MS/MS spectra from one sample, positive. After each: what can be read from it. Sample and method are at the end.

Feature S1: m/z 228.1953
67.0549:24 [C5H7+]|69.0708:13 [C5H9+]|81.0704:48 [C6H9+]|83.0861:41 [C6H11+]|91.0549:7 [C7H7+]|93.0706:9 [C7H9+]|95.0860:100 [C7H11+]|97.1015:28 [C7H13+]|109.1015:58 [C8H13+]|119.0858:10 [C9H11+]|123.1173:9 [C9H15+]|133.1017:16 [C10H13+ loss of C3H13NO2]|147.1177:8 [C11H15+ loss of C2H11NO2]|175.1476:27 [C13H19+ loss of 2 H2O + NH3]
Annotation: Composition C13H26NO2+; not identified further. (p = 1.00). tR 25.3 min. Collision energy 35.

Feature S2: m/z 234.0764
93.0920:2|107.9578:3|112.0735:16 [C4H11NNaO+]|144.9930:100 [C3H6NaO3S+ loss of C4H11NO]|234.0757:23 [precursor]
Annotation: Composition C7H17NNaO4S+; not identified further. This ion alone may not settle the call. (p = 0.98). tR 25.7 min. Collision energy 35.

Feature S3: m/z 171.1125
62.0046:1|72.0451:10 [C3H6NO+ loss of C5H9NO]|83.0860:3 [C6H11+ loss of C2H4N2O2]|89.0714:15 [C3H9N2O+ loss of C5H6O]|108.0809:3 [C7H10N+ loss of CH5NO2]|114.0916:8 [C6H12NO+ loss of C2H3NO]|125.1075:49 [C7H13N2+ loss of CH2O2]|125.9425:1|126.0915:8 [C7H12NO+ loss of CH3NO]|142.0866:7 [C7H12NO2+ loss of CH3N]|143.1182:2|153.1021:4 [C8H13N2O+ loss of H2O]|154.0858:8 [C8H12NO2+ loss of NH3]|171.1128:100 [precursor]
Annotation: Composition C8H15N2O2+; not identified further. (p = 0.99). tR 24.8 min. Collision energy 35.

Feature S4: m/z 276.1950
57.0346:1|57.0706:8 [C4H9+]|112.0244:2|161.0967:4|163.1124:3|164.8596:2|177.1276:8 [C12H17O+ loss of C5H9NO]|217.1579:3|233.1898:16 [C16H25O+ loss of HNCO]|234.1613:3|234.1853:100 [C15H24NO+ loss of C2H2O]
Annotation: Composition C17H26NO2+; not identified further. (p = 0.99). tR 25.5 min. Collision energy 35.

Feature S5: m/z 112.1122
67.0550:6 [C5H7+ loss of C2H7N]|93.0703:1|95.0611:1|95.0860:61 [C7H11+ loss of NH3]|112.1124:100 [precursor]
Annotation: Composition C7H14N+; not identified further. (p = 1.00). tR 25.1 min. Collision energy 35.

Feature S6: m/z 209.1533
67.0550:38 [C5H7+]|79.0550:35 [C6H7+]|81.0707:78 [C6H9+]|93.0705:25 [C7H9+]|95.0861:100 [C7H11+]|97.0655:21 [C6H9O+]|107.0860:38 [C8H11+]|149.1330:34 [C11H17+ loss of C2H4O2]|163.1476:24 [C12H19+ loss of CH2O2]|173.1322:33 [C13H17+ loss of 2 H2O]
Annotation: Composition C13H21O2+; not identified further. (p = 1.00). tR 25.4 min. Collision energy 35.

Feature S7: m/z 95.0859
54.0346:2|55.0550:6 [C4H7+ loss of C3H4]|65.0392:3 [C5H5+ loss of C2H6]|67.0549:44 [C5H7+ loss of C2H4]|68.0501:11|93.0705:11|95.0860:100 [precursor]
Annotation: Composition C7H11+; not identified further. (p = 0.99). tR 25.3 min. Collision energy 35.

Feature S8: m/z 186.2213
57.0708:70 [C4H9+]|71.0861:100 [C5H11+]|85.1016:77 [C6H13+]|186.2216:75 [precursor]
Annotation: Composition C12H28N+; not identified further. (p = 1.00). tR 25.6 min. Collision energy 35.

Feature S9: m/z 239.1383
56.0502:3|71.0818:3|81.0134:3|165.1389:23 [C10H17N2+ loss of C2H2O3]|166.1225:6 [C10H16NO+ loss of C2H3NO2]|176.1070:8 [C11H14NO+ loss of CH5NO2]|193.1335:100 [C11H17N2O+ loss of CH2O2]|212.1287:17 [C11H18NO3+ loss of HCN]|221.1306:6 [C12H17N2O2+ loss of H2O]|239.1384:22 [precursor]
Annotation: Composition C12H19N2O3+; not identified further. (p = 0.98). tR 25.5 min. Collision energy 35.
Chance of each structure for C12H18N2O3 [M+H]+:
  O=C(O)C1C2CNCC(C2)C2CCCC(=O)N21 0.04
  2-amino-6-(2-formyl-5-methylpyrrol-1-yl)hexanoic acid, Cc1ccc(C=O)n1CCCCC(N)C(=O)O (in silico) 0.04
  O=C(O)C1CC2(CN1)CC1(CCCC1)NC2=O 0.03
  other 0.89

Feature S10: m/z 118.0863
56.9032:3|58.0661:5 [C3H8N+ loss of C2H4O2]|59.0738:6|60.0416:3|118.0865:100 [precursor]
Annotation: Composition C5H12NO2+; not identified further. (p = 1.00). tR 25.6 min. Collision energy 35.

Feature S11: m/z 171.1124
72.0451:8 [C3H6NO+ loss of C5H9NO]|83.0861:2 [C6H11+ loss of C2H4N2O2]|89.0714:14 [C3H9N2O+ loss of C5H6O]|102.9722:1|108.0811:3 [C7H10N+ loss of CH5NO2]|114.0914:9 [C6H12NO+ loss of C2H3NO]|125.1075:47 [C7H13N2+ loss of CH2O2]|126.0915:8 [C7H12NO+ loss of CH3NO]|142.0867:8 [C7H12NO2+ loss of CH3N]|143.1177:2 [C7H15N2O+ loss of CO]|153.1021:3 [C8H13N2O+ loss of H2O]|154.0865:7 [C8H12NO2+ loss of NH3]|171.1129:100 [precursor]
Annotation: Composition C8H15N2O2+; not identified further. (p = 0.99). tR 25.6 min. Collision energy 35.

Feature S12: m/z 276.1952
57.0706:8 [C4H9+]|120.0087:2|161.0961:5 [C11H13O+]|163.1115:2|177.1272:8 [C12H17O+ loss of C5H9NO]|217.1594:4|233.1903:15 [C16H25O+ loss of HNCO]|234.1611:4|234.1852:100 [C15H24NO+ loss of C2H2O]|276.1979:2 [precursor]
Annotation: Composition C17H26NO2+; not identified further. (p = 0.99). tR 24.7 min. Collision energy 35.

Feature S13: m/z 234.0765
65.9432:3|112.0739:18 [C4H11NNaO+]|116.9335:5|144.9930:100 [C3H6NaO3S+ loss of C4H11NO]|234.0756:26 [precursor]
Annotation: Composition C7H17NNaO4S+; not identified further. This ion alone may not settle the call. (p = 0.98). tR 25.0 min. Collision energy 35.

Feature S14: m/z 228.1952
67.0550:22 [C5H7+]|69.0706:19 [C5H9+]|79.0552:7 [C6H7+]|81.0705:46 [C6H9+]|83.0861:39 [C6H11+]|93.0707:7 [C7H9+]|95.0860:100 [C7H11+]|97.0657:8 [C6H9O+]|97.1017:20 [C7H13+]|109.1016:48 [C8H13+]|119.0860:8 [C9H11+]|123.1173:7 [C9H15+]|133.1015:14 [C10H13+ loss of C3H13NO2]|175.1479:21 [C13H19+ loss of 2 H2O + NH3]
Annotation: Composition C13H26NO2+; not identified further. (p = 1.00). tR 25.7 min. Collision energy 35.

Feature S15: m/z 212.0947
58.0660:1 [C3H8N+]|72.0814:4 [C4H10N+]|88.0765:1 [C4H10NO+]|90.0918:12 [C4H12NO+]|123.0113:8 [C3H7O3S+ loss of C4H11NO]|168.0690:4 [C5H14NO3S+ loss of C2H4O]|212.0950:100 [precursor]
Annotation: Composition C7H18NO4S+; not identified further. (p = 1.00). tR 25.3 min. Collision energy 35.

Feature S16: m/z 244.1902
55.9515:26|67.0553:50 [C5H7+]|69.0708:38 [C5H9+]|81.0706:49 [C6H9+]|83.0864:100 [C6H11+]|95.0862:61 [C7H11+]|97.1020:90 [C7H13+]|107.1411:30|163.1485:66 [C12H19+ loss of CH7NO3]|172.1100:32|175.8087:27|175.8927:29|181.1589:38 [C12H21O+ loss of CH5NO2]
Annotation: Composition C13H26NO3+; not identified further. (p = 0.99). tR 25.2 min. Collision energy 35.

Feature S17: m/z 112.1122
67.0549:7 [C5H7+ loss of C2H7N]|93.0702:2|95.0613:1|95.0860:58 [C7H11+ loss of NH3]|112.1123:100 [precursor]
Annotation: Composition C7H14N+; not identified further. (p = 1.00). tR 25.5 min. Collision energy 35.

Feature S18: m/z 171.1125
72.0450:8 [C3H6NO+ loss of C5H9NO]|78.9865:1|83.0861:4 [C6H11+ loss of C2H4N2O2]|89.0715:11 [C3H9N2O+ loss of C5H6O]|102.9849:1|108.0811:3 [C7H10N+ loss of CH5NO2]|114.0918:8 [C6H12NO+ loss of C2H3NO]|125.1075:48 [C7H13N2+ loss of CH2O2]|126.0914:9 [C7H12NO+ loss of CH3NO]|142.0867:6 [C7H12NO2+ loss of CH3N]|143.1182:2 [C7H15N2O+ loss of CO]|153.1023:3 [C8H13N2O+ loss of H2O]|154.0862:7 [C8H12NO2+ loss of NH3]|171.1128:100 [precursor]
Annotation: Composition C8H15N2O2+; not identified further. (p = 0.99). tR 25.2 min. Collision energy 35.

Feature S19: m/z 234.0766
79.0059:4|98.9029:5|112.0738:18 [C4H11NNaO+]|115.1318:5|144.9929:100 [C3H6NaO3S+ loss of C4H11NO]|234.0756:28 [precursor]
Annotation: Composition C7H17NNaO4S+; not identified further. This ion alone may not settle the call. (p = 0.98). tR 24.6 min. Collision energy 35.

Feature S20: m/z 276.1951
57.0707:10 [C4H9+]|161.0962:3|163.1115:2|177.1279:8 [C12H17O+ loss of C5H9NO]|178.1232:2|217.1591:3|233.1895:19 [C16H25O+ loss of HNCO]|234.1611:3|234.1852:100 [C15H24NO+ loss of C2H2O]
Annotation: Composition C17H26NO2+; not identified further. (p = 0.99). tR 25.1 min. Collision energy 35.

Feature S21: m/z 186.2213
57.0706:88 [C4H9+]|61.8884:15|71.0862:100 [C5H11+]|85.1021:41 [C6H13+]|186.2217:86 [precursor]
Annotation: Composition C12H28N+; not identified further. Likely class: Organonitrogen compounds. (p = 1.00). tR 25.1 min. Collision energy 35.

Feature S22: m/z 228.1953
67.0549:24 [C5H7+]|69.0705:16 [C5H9+]|81.0704:30 [C6H9+]|83.0861:30 [C6H11+]|93.0708:5 [C7H9+]|95.0860:100 [C7H11+]|97.1016:20 [C7H13+]|107.0860:6 [C8H11+]|109.1014:56 [C8H13+]|111.0810:8 [C7H11O+]|119.0860:6 [C9H11+]|123.1171:7 [C9H15+]|133.1015:9 [C10H13+ loss of C3H13NO2]|175.1479:23 [C13H19+ loss of 2 H2O + NH3]
Annotation: Composition C13H26NO2+; not identified further. (p = 1.00). tR 25.0 min. Collision energy 35.

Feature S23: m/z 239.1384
50.9973:3|89.0604:4|106.9616:3|124.1122:3|148.1128:4 [C10H14N+ loss of C2H5NO3]|164.1077:7 [C10H14NO+ loss of C2H5NO2]|165.1392:14 [C10H17N2+ loss of C2H2O3]|176.1074:8 [C11H14NO+ loss of CH5NO2]|193.1336:100 [C11H17N2O+ loss of CH2O2]|212.1286:20 [C11H18NO3+ loss of HCN]|221.1285:6 [C12H17N2O2+ loss of H2O]|239.1394:16 [precursor]
Annotation: Composition C12H19N2O3+; not identified further. Likely class: Carboxylic acids and derivatives. (p = 0.98). tR 24.7 min. Collision energy 35.
Chance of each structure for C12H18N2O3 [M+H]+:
  O=C(O)C1C2CNCC(C2)C2CCCC(=O)N21 0.04
  2-amino-6-(2-formyl-5-methylpyrrol-1-yl)hexanoic acid, Cc1ccc(C=O)n1CCCCC(N)C(=O)O (in silico) 0.04
  O=C(O)C1CC2(CN1)CC1(CCCC1)NC2=O 0.03
  other 0.89

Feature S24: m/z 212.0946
58.0660:1 [C3H8N+]|59.0499:1 [C3H7O+]|72.0814:5 [C4H10N+]|88.0763:1 [C4H10NO+]|90.0918:13 [C4H12NO+]|123.0112:9 [C3H7O3S+ loss of C4H11NO]|168.0690:5 [C5H14NO3S+ loss of C2H4O]|212.0951:100 [precursor]
Annotation: Composition C7H18NO4S+; not identified further. Likely class: Organic sulfonic acids and derivatives. (p = 1.00). tR 25.7 min. Collision energy 35.

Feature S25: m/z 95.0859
54.0347:2|55.0549:5 [C4H7+ loss of C3H4]|63.9447:2|67.0549:58 [C5H7+ loss of C2H4]|68.0502:15|91.0544:2|93.0703:10|95.0859:100 [precursor]
Annotation: Composition C7H11+; not identified further. (p = 0.99). tR 24.9 min. Collision energy 35.

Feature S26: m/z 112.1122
67.0549:6 [C5H7+ loss of C2H7N]|93.0704:1|95.0611:1|95.0860:60 [C7H11+ loss of NH3]|112.1124:100 [precursor]
Annotation: Composition C7H14N+; not identified further. (p = 1.00). tR 24.7 min. Collision energy 35.

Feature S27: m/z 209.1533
67.0552:42 [C5H7+]|79.0549:22 [C6H7+]|81.0705:100 [C6H9+]|93.0706:30 [C7H9+]|95.0859:87 [C7H11+]|107.0861:38 [C8H11+]|121.1017:27 [C9H13+ loss of C4H8O2]|149.1329:25 [C11H17+ loss of C2H4O2]|173.1332:31 [C13H17+ loss of 2 H2O]|209.1538:27 [precursor]
Annotation: Composition C13H21O2+; not identified further. (p = 1.00). tR 24.8 min. Collision energy 35.

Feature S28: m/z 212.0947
58.0660:1 [C3H8N+]|59.0499:1 [C3H7O+]|72.0814:4 [C4H10N+]|88.0763:1 [C4H10NO+]|90.0918:12 [C4H12NO+]|123.0112:8 [C3H7O3S+ loss of C4H11NO]|168.0689:5 [C5H14NO3S+ loss of C2H4O]|212.0950:100 [precursor]
Annotation: Composition C7H18NO4S+; not identified further. (p = 1.00). tR 25.0 min. Collision energy 35.

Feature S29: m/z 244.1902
69.0706:62 [C5H9+]|69.8802:28|71.9119:26|81.0706:75 [C6H9+]|83.0862:100 [C6H11+]|95.0861:42 [C7H11+]|97.1020:90 [C7H13+]|107.0859:47 [C8H11+]|121.1014:44 [C9H13+]|195.9441:34
Annotation: Composition C13H26NO3+; not identified further. (p = 0.99). tR 25.8 min. Collision energy 35.

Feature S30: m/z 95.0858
53.0394:2|54.0346:3|55.0550:5 [C4H7+ loss of C3H4]|67.0549:62 [C5H7+ loss of C2H4]|68.0502:18|93.0704:11|95.0860:100 [precursor]
Annotation: Composition C7H11+; not identified further. (p = 0.99). tR 25.7 min. Collision energy 35.

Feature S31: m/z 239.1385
56.0502:3|65.0168:3|110.0601:4|165.1385:23 [C10H17N2+ loss of C2H2O3]|166.1234:6 [C10H16NO+ loss of C2H3NO2]|176.1075:9 [C11H14NO+ loss of CH5NO2]|193.1336:100 [C11H17N2O+ loss of CH2O2]|194.1185:6 [C11H16NO2+ loss of CH3NO]|212.1280:20 [C11H18NO3+ loss of HCN]|221.1293:6 [C12H17N2O2+ loss of H2O]|239.1391:22 [precursor]
Annotation: Composition C12H19N2O3+; not identified further. Likely class: Carboxylic acids and derivatives. (p = 0.98). tR 25.1 min. Collision energy 35.
Chance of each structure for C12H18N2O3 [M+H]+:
  O=C(O)C1C2CNCC(C2)C2CCCC(=O)N21 0.04
  2-amino-6-(2-formyl-5-methylpyrrol-1-yl)hexanoic acid, Cc1ccc(C=O)n1CCCCC(N)C(=O)O (in silico) 0.04
  O=C(O)C1CC2(CN1)CC1(CCCC1)NC2=O 0.03
  other 0.89

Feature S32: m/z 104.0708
58.0660:100 [C3H8N+ loss of CH2O2]|60.0818:88 [C3H10N+ loss of CO2]|62.9300:94|81.0584:33|86.0608:64 [C4H8NO+ loss of H2O]|104.0714:85 [precursor]
Annotation: Composition C4H10NO2+; not identified further. (p = 0.97). tR 25.8 min. Collision energy 35.

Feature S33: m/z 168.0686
58.0660:2 [C3H8N+]|58.9718:2|86.0970:2 [C5H12N+ loss of H2O3S]|123.0110:16 [C3H7O3S+ loss of C2H7N]|168.0688:100 [precursor]
Annotation: Composition C5H14NO3S+; not identified further. Possibly formed in the source. (p = 0.97). tR 25.7 min. Collision energy 35.

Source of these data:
Sample origin: Homo sapiens
Mass spectrometer: Thermo Q Exactive Orbitrap
Time: day 3
Treatment: IL-2 and IL-15 stimulation
Material: primary NK cells from blood
Study: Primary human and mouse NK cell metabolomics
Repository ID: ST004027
